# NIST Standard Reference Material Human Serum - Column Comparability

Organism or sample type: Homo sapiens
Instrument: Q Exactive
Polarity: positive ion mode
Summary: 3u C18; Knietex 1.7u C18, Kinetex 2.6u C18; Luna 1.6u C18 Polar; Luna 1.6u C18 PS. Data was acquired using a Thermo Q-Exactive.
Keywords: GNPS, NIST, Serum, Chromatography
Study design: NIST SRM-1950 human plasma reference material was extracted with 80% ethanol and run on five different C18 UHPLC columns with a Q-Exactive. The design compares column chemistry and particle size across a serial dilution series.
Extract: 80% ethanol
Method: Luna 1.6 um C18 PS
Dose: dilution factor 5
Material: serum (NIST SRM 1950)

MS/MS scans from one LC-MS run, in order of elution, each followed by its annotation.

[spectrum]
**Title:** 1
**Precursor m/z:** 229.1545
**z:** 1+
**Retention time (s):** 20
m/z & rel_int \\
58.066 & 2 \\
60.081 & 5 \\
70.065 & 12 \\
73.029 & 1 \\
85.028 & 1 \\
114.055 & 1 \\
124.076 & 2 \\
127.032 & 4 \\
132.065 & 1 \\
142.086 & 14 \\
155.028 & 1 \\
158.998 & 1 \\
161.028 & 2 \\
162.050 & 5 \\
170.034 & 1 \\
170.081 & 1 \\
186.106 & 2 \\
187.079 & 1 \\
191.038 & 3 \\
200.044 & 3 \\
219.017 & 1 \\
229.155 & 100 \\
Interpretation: Ion formula C11H21N2O3+; adduct and structure open.
Structure candidates for C11H20N2O3 [M]+, most likely first: Tmap, CC(C(=O)N1CCCC1C(=O)[O-])[N+](C)(C)C (30%); none of these (70%)
Assigned peaks: m/z 229.155 C11H21N2O3+ (precursor); m/z 170.081 C8H12NO3+ (loss of C3H9N); m/z 142.086 C7H12NO2+ (loss of C4H9NO); m/z 132.065 C5H10NO3+ (loss of C6H11N); m/z 124.076 C7H10NO+; m/z 114.055 C5H8NO2+; m/z 85.028 C4H5O2+; m/z 73.029 C3H5O2+; m/z 70.065 C4H8N+; m/z 60.081 C3H10N+; m/z 58.066 C3H8N+

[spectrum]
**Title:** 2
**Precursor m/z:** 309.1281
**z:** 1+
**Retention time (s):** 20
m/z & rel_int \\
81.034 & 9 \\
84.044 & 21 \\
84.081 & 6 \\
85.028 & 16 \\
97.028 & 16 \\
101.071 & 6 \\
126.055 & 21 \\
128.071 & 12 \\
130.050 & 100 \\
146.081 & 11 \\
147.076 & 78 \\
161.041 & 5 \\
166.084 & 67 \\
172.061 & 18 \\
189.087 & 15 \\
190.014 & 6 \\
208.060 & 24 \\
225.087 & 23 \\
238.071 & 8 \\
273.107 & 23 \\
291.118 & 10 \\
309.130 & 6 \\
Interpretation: Ion C11H21N2O8+, likely [M+H]+ of C11H20N2O8; structure open. Likely class: Carboxylic acids and derivatives.
Structure candidates for C11H20N2O8 [M+H]+, most likely first: NC(=O)CCC(NCC1(O)OCC(O)C(O)C1O)C(=O)O (12%); NC(=O)CCC(NCC(=O)C(O)C(O)C(O)CO)C(=O)O (10%); NC(=O)CCC(NC(C=O)C(O)C(O)C(O)CO)C(=O)O (in silico) (9%); NC(=O)CCC(NC1OC(CO)C(O)C(O)C1O)C(=O)O (5%); none of these (64%)
Assigned peaks: m/z 309.130 C11H21N2O8+ (precursor); m/z 291.118 C11H19N2O7+ (loss of H2O); m/z 273.107 C11H17N2O6+ (loss of 2 H2O); m/z 238.071 C11H12NO5+ (loss of H9NO3); m/z 225.087 C10H13N2O4+ (loss of CH8O4); m/z 208.060 C10H10NO4+; m/z 189.087 C7H13N2O4+; m/z 172.061 C7H10NO4+; m/z 147.076 C5H11N2O3+; m/z 146.081 C6H12NO3+; m/z 130.050 C5H8NO3+; m/z 128.071 C6H10NO2+; m/z 126.055 C6H8NO2+; m/z 101.071 C4H9N2O+; m/z 97.028 C5H5O2+; m/z 85.028 C4H5O2+; m/z 84.081 C5H10N+; m/z 84.044 C4H6NO+; m/z 81.034 C5H5O+

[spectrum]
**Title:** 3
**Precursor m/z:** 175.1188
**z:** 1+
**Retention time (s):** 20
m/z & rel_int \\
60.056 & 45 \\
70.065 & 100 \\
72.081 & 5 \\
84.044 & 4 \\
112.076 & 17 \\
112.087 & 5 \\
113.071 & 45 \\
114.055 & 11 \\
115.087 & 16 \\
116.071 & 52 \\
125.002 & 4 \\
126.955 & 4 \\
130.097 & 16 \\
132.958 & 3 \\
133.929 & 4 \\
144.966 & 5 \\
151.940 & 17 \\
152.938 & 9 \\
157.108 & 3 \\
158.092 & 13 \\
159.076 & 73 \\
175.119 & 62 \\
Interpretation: Arginine, NC(N)=NCCCC(N)C(=O)O; C6H14N4O2, [M+H]+. No standard was run. Likely class: Carboxylic acids and derivatives.
Structure candidates for C6H14N4O2 [M+H]+, most likely first: Arginine, NC(N)=NCCCC(N)C(=O)O (91%); none of these (9%)
Assigned peaks: m/z 175.119 C6H15N4O2+ (precursor); m/z 158.092 C6H12N3O2+ (loss of NH3); m/z 130.097 C5H12N3O+ (loss of CH3NO); m/z 116.071 C5H10NO2+ (*CCCC(N)C(=O)O); m/z 115.087 C5H11N2O+ (loss of CH4N2O); m/z 114.055 C5H8NO2+ (loss of CH7N3); m/z 113.071 C5H9N2O+ (loss of CH6N2O); m/z 112.087 C5H10N3+ (loss of CH5NO2); m/z 72.081 C4H10N+; m/z 70.065 C4H8N+

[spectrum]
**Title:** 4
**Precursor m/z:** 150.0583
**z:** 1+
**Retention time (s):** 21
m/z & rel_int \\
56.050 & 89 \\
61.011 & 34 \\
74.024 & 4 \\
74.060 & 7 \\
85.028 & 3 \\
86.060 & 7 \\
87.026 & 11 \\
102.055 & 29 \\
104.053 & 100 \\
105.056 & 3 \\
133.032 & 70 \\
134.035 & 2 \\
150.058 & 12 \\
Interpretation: Neutral formula C5H11NO2S ([M+H]+); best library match Methionine, SMILES CSCCC(N)C(=O)O. Class: Organic acids and derivatives > Carboxylic acids and derivatives.
Assigned peaks: m/z 150.058 C5H12NO2S+ (precursor); m/z 133.032 C5H9O2S+ (loss of NH3); m/z 104.053 C4H10NS+ (loss of CH2O2); m/z 102.055 C4H8NO2+ (loss of CH4S); m/z 87.026 C4H7S+ (loss of CH5NO2); m/z 85.028 C4H5O2+ (loss of CH7NS); m/z 74.060 C3H8NO+ (loss of C2H4OS); m/z 74.024 C2H4NO2+ (loss of C3H8S); m/z 61.011 C2H5S+ (loss of C3H7NO2); m/z 56.050 C3H6N+ (loss of C2H6O2S)

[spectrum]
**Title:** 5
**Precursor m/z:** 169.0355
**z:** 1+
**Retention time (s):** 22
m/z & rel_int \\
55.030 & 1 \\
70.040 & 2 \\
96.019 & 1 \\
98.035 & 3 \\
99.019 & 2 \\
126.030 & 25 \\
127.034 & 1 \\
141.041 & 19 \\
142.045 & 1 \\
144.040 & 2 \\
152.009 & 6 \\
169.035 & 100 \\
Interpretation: [M+H]+ of Uric acid (C5H4N4O3); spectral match. O=c1[nH]c(=O)c2[nH]c(=O)[nH]c2[nH]1. (Organoheterocyclic compounds > Imidazopyrimidines).
Assigned peaks: m/z 169.035 C5H5N4O3+ (precursor); m/z 141.041 C4H5N4O2+ (loss of CO); m/z 126.030 C4H4N3O2+ (loss of HNCO); m/z 99.019 C3H3N2O2+ (loss of C2H2N2O); m/z 98.035 C3H4N3O+ (loss of C2HNO2); m/z 96.019 C3H2N3O+ (loss of C2H3NO2)

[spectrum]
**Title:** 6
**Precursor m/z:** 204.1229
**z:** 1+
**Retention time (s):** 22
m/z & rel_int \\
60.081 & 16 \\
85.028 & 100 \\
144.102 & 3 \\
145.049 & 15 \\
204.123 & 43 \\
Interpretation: Ion formula C9H18NO4+; adduct and structure open.
Assigned peaks: m/z 204.123 C9H18NO4+ (precursor); m/z 145.049 C6H9O4+ (loss of C3H9N); m/z 85.028 C4H5O2+; m/z 60.081 C3H10N+

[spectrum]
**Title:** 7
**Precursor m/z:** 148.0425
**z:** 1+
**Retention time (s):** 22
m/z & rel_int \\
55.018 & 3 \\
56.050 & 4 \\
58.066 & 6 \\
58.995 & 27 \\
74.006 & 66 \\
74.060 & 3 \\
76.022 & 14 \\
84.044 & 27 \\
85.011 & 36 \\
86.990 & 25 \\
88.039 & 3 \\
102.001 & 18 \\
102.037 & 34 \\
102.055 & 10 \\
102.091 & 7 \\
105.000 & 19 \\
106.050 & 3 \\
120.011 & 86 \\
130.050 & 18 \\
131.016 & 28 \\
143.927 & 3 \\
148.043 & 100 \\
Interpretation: Ion formula C5H10NO2S+; adduct and structure open. Likely class: Carboxylic acids and derivatives.
Assigned peaks: m/z 148.043 C5H10NO2S+ (precursor); m/z 131.016 C5H7O2S+ (loss of NH3); m/z 120.011 C3H6NO2S+ (loss of C2H4); m/z 105.000 C3H5O2S+ (loss of C2H5N); m/z 102.055 C4H8NO2+ (loss of CH2S); m/z 102.037 C4H8NS+ (loss of CH2O2); m/z 102.001 C3H4NOS+ (loss of C2H6O); m/z 88.039 C3H6NO2+ (loss of C2H4S); m/z 86.990 C3H3OS+ (loss of C2H7NO); m/z 85.011 C4H5S+ (loss of CH5NO2); m/z 84.044 C4H6NO+ (loss of CH4OS); m/z 76.022 C2H6NS+ (loss of C3H4O2); m/z 74.006 C2H4NS+ (loss of C3H6O2); m/z 58.995 C2H3S+ (loss of C3H7NO2); m/z 58.066 C3H8N+ (loss of C2H2O2S); m/z 56.050 C3H6N+ (loss of C2H4O2S)

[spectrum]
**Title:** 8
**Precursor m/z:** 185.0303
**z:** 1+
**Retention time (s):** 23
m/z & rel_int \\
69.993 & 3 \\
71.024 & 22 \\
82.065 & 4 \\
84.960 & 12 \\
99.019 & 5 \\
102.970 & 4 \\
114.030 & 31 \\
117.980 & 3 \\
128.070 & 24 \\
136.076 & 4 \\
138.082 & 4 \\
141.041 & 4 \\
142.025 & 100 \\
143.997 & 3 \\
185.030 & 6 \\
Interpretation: Ion C5H5N4O4+, likely [M+H]+ of C5H4N4O4; structure open.
Structure candidates for C5H4N4O4 [M+H]+, most likely first: 5-Hydroxyisourate, O=C1N=C(O)C2(O)NC(O)=NC2=N1 (36%); 1,3,6,8-Tetraazaspiro[4.4]nonane-2,4,7,9-tetrone, O=C1NC(=O)C2(N1)NC(=O)NC2=O (22%); 4-hydroxy-3,9-dihydropurine-2,6,8-trione, O=C1N=C2C(=O)NC(=O)NC2(O)N1 (10%); O=C1NC(=O)C23NC(=O)NC2(N1)O3 (7%); 8,8-dihydroxy-3H-purine-2,6-dione, O=c1[nH]c(=O)c2c([nH]1)=NC(O)(O)N=2 (7%); none of these (18%)
Assigned peaks: m/z 185.030 C5H5N4O4+ (precursor); m/z 142.025 C4H4N3O3+ (loss of HNCO); m/z 141.041 C4H5N4O2+ (loss of CO2); m/z 114.030 C3H4N3O2+ (loss of C2HNO2); m/z 99.019 C3H3N2O2+ (loss of C2H2N2O2); m/z 71.024 C2H3N2O+

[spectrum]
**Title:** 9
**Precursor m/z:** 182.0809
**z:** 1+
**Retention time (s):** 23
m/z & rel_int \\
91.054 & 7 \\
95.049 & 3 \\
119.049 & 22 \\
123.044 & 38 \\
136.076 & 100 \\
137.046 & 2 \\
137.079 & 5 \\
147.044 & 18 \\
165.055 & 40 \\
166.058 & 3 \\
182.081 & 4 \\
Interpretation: Tyrosine, C9H11NO3, [M+H]+, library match (level 2). SMILES NC(Cc1ccc(O)cc1)C(=O)O. Belongs to Organic acids and derivatives > Carboxylic acids and derivatives.
Assigned peaks: m/z 182.081 C9H12NO3+ (precursor); m/z 165.055 C9H9O3+ (loss of NH3); m/z 147.044 C9H7O2+ (loss of H2O + NH3); m/z 136.076 C8H10NO+ (loss of CH2O2); m/z 123.044 C7H7O2+ (loss of C2H5NO); m/z 119.049 C8H7O+ (loss of CH5NO2); m/z 95.049 C6H7O+ (loss of C3H5NO2); m/z 91.054 C7H7+ (loss of C2H5NO3)

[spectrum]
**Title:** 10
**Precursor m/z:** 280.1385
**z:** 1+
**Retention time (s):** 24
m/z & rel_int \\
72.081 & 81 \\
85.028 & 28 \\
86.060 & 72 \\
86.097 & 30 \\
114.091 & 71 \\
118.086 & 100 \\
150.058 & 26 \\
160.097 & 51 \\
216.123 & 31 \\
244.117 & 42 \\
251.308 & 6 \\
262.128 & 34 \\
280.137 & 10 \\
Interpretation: Ion C11H22NO7+, likely [M+H]+ of C11H21NO7; structure open.
Structure candidates for C11H21NO7 [M+H]+, most likely first: CC(C)C(NC(C=O)C(O)C(O)C(O)CO)C(=O)O (14%); N-(1-deoxy-fructopyranos-1-yl)-valine betaine, CC(C)C(NCC1(O)OCC(O)C(O)C1O)C(=O)O (10%); CC(C)C(NCC(=O)C(O)C(O)C(O)CO)C(=O)O (7%); N-(1-Deoxy-1-fructosyl)valine, CC(C)C(NCC1(O)OC(CO)C(O)C1O)C(=O)O (5%); CC(C)C(NC1OC(CO)C(O)C(O)C1O)C(=O)O (4%); none of these (60%)
Assigned peaks: m/z 280.137 C11H22NO7+ (precursor); m/z 262.128 C11H20NO6+ (loss of H2O); m/z 244.117 C11H18NO5+ (loss of 2 H2O); m/z 216.123 C10H18NO4+ (loss of CH2O2 + H2O); m/z 160.097 C7H14NO3+; m/z 118.086 C5H12NO2+; m/z 114.091 C6H12NO+; m/z 86.097 C5H12N+; m/z 86.060 C4H8NO+; m/z 85.028 C4H5O2+; m/z 72.081 C4H10N+

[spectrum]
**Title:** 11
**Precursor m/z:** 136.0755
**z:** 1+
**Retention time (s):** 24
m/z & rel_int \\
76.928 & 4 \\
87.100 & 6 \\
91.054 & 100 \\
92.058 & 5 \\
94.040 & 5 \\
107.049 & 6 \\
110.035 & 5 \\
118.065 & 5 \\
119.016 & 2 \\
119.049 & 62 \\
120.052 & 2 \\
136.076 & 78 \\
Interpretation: Ion formula C8H10NO+; adduct and structure open. May be an in-source fragment.
Assigned peaks: m/z 136.076 C8H10NO+ (precursor); m/z 119.049 C8H7O+ (loss of NH3); m/z 118.065 C8H8N+ (loss of H2O); m/z 107.049 C7H7O+ (loss of CH3N); m/z 91.054 C7H7+ (loss of CH3NO)

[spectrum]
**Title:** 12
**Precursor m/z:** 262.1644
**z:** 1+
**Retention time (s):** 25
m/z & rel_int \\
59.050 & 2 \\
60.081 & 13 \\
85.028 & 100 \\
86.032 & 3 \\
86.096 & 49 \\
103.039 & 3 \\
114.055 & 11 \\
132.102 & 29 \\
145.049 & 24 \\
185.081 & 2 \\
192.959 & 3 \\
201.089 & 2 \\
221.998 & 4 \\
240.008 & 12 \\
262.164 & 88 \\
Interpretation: Level 3: CAR 5:0;O | C12H23NO5 | [M+H]+.
Assigned peaks: m/z 262.164 C12H24NO5+ (precursor); m/z 145.049 C6H9O4+; m/z 132.102 C6H14NO2+; m/z 114.055 C5H8NO2+; m/z 86.096 C5H12N+; m/z 85.028 C4H5O2+; m/z 60.081 C3H10N+

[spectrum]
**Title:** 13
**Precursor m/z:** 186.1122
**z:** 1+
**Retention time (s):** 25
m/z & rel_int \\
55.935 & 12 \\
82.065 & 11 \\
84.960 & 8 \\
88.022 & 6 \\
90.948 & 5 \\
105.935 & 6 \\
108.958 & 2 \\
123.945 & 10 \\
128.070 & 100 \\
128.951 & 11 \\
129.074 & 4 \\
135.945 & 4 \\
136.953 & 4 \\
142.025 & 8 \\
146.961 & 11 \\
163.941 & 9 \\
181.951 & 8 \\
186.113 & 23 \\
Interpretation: Ion formula C9H16NO3+; adduct and structure open.
Structure candidates for C9H15NO3 [M+H]+, most likely first: 1-methyl-5-(2-oxopropyl)pyrrolidine-2-carboxylic acid, CC(=O)CC1CCC(C(=O)O)N1C (8%); CC(=O)CC(C)NC1CCOC1=O (in silico) (5%); CC(=O)CCN1CCCC1C(=O)O (in silico) (5%); none of these (82%)
Assigned peaks: m/z 186.113 C9H16NO3+ (precursor); m/z 128.070 C6H10NO2+ (loss of C3H6O); m/z 82.065 C5H8N+

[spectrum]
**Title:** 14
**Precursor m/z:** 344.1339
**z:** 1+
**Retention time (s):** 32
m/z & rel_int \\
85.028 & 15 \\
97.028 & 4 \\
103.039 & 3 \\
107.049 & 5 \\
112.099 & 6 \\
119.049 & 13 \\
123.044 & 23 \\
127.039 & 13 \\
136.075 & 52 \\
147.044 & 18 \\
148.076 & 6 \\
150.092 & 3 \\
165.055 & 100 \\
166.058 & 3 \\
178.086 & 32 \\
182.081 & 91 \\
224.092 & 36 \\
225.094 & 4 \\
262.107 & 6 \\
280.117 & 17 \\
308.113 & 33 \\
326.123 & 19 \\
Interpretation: Ion formula C15H22NO8+; adduct and structure open. Likely class: Carboxylic acids and derivatives.
Assigned peaks: m/z 326.123 C15H20NO7+ (loss of H2O); m/z 308.113 C15H18NO6+ (loss of 2 H2O); m/z 280.117 C14H18NO5+ (loss of CH2O2 + H2O); m/z 262.107 C14H16NO4+ (loss of CH6O4); m/z 224.092 C11H14NO4+; m/z 182.081 C9H12NO3+; m/z 178.086 C10H12NO2+; m/z 165.055 C9H9O3+; m/z 148.076 C9H10NO+; m/z 147.044 C9H7O2+; m/z 136.075 C8H10NO+; m/z 127.039 C6H7O3+; m/z 123.044 C7H7O2+; m/z 119.049 C8H7O+; m/z 107.049 C7H7O+; m/z 85.028 C4H5O2+

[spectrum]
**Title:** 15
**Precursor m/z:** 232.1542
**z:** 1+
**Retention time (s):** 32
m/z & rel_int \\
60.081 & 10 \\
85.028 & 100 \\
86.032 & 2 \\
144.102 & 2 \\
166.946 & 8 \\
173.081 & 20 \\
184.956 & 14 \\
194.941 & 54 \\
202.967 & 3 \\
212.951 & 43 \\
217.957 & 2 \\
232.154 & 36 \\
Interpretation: acylcarnitine; CAR 4:0; C11H21NO4; [M+H]+.
Assigned peaks: m/z 232.154 C11H22NO4+ (precursor); m/z 173.081 C8H13O4+ (loss of C3H9N); m/z 85.028 C4H5O2+; m/z 60.081 C3H10N+

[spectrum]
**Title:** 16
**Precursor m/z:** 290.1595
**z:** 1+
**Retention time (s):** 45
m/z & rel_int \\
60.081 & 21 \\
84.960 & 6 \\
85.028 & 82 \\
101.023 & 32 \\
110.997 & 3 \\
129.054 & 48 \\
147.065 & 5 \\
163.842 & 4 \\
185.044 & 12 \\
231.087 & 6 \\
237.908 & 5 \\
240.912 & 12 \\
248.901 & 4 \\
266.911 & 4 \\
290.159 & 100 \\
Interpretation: Fragments are those of a acylcarnitine. Mass fits CAR 6:1;O2, C13H23NO6, as [M+H]+.
Assigned peaks: m/z 290.159 C13H24NO6+ (precursor); m/z 231.087 C10H15O6+ (loss of C3H9N); m/z 147.065 C6H11O4+; m/z 129.054 C6H9O3+; m/z 101.023 C4H5O3+; m/z 85.028 C4H5O2+; m/z 60.081 C3H10N+

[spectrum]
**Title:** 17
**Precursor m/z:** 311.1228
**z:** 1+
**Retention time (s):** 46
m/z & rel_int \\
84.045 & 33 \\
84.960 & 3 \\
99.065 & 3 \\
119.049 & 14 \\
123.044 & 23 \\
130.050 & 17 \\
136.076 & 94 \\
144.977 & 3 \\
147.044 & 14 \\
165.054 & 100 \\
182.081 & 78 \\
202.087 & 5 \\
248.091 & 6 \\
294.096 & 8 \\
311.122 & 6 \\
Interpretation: Glutamyltyrosine, C14H18N2O6, [M+H]+, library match (level 2). SMILES NC(CCC(=O)NC(Cc1ccc(O)cc1)C(=O)O)C(=O)O. (Organic acids and derivatives / Carboxylic acids and derivatives).
Assigned peaks: m/z 311.122 C14H19N2O6+ (precursor); m/z 294.096 C14H16NO6+ (loss of NH3); m/z 248.091 C13H14NO4+ (loss of CH5NO2); m/z 202.087 C12H12NO2+; m/z 182.081 C9H12NO3+ (*NC(Cc1ccc(O)cc1)C(=O)O); m/z 165.054 C9H9O3+ (*C(Cc1ccc(O)cc1)C(=O)O); m/z 147.044 C9H7O2+; m/z 136.076 C8H10NO+ tyrosine immonium; m/z 130.050 C5H8NO3+ (*C(=O)CCC(N)C(=O)O); m/z 123.044 C7H7O2+; m/z 119.049 C8H7O+; m/z 84.045 C4H6NO+

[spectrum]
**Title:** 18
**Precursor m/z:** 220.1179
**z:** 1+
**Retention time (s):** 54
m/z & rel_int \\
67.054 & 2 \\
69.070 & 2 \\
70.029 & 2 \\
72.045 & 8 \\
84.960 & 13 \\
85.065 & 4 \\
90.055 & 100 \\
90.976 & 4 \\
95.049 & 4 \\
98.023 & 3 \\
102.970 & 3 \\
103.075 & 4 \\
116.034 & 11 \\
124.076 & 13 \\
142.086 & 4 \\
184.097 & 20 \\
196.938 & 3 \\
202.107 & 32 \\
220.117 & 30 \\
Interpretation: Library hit: pantothenic acid; C9H17NO5; [M+H]+; CC(C)(CO)C(O)C(=O)NCCC(=O)O.
Assigned peaks: m/z 220.117 C9H18NO5+ (precursor); m/z 202.107 C9H16NO4+ (loss of H2O); m/z 184.097 C9H14NO3+ (loss of 2 H2O); m/z 142.086 C7H12NO2+ (loss of C2H6O3); m/z 124.076 C7H10NO+ (loss of C2H8O4); m/z 116.034 C4H6NO3+ (*C(=O)NCCC(=O)O); m/z 103.075 C5H11O2+ (*C(O)C(C)(C)CO); m/z 98.023 C4H4NO2+; m/z 95.049 C6H7O+; m/z 90.055 C3H8NO2+; m/z 85.065 C5H9O+; m/z 72.045 C3H6NO+; m/z 69.070 C5H9+

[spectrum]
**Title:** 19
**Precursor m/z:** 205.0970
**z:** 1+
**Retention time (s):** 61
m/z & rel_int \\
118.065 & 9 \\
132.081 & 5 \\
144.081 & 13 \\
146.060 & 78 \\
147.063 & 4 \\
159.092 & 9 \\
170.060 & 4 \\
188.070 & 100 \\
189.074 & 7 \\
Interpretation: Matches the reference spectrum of Tryptophan. Formula C11H12N2O2, ion [M+H]+, structure NC(Cc1c[nH]c2ccccc12)C(=O)O. Could also be O=C(O)CNCc1c[nH]c2ccccc12. (Organoheterocyclic compounds / Indoles and derivatives).
Assigned peaks: m/z 188.070 C11H10NO2+ (loss of NH3); m/z 170.060 C11H8NO+ (loss of H2O + NH3); m/z 159.092 C10H11N2+ (loss of CH2O2); m/z 146.060 C9H8NO+ (loss of C2H5NO); m/z 144.081 C10H10N+ (loss of CH3NO2); m/z 132.081 C9H10N+ (loss of C2H3NO2); m/z 118.065 C8H8N+ (loss of C3H5NO2)

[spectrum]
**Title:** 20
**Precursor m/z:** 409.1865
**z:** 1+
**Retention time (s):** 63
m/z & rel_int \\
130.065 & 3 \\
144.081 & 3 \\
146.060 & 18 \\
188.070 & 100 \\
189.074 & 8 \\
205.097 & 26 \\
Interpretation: Ion formula C22H25N4O4+; adduct and structure open. Likely class: Indoles and derivatives.
Structure candidates for C11H12N2O2 [2M+H]+, most likely first: Tryptophan, NC(Cc1c[nH]c2ccccc12)C(=O)O (30%); none of these (70%)
Assigned peaks: m/z 205.097 C11H13N2O2+; m/z 188.070 C11H10NO2+; m/z 146.060 C9H8NO+
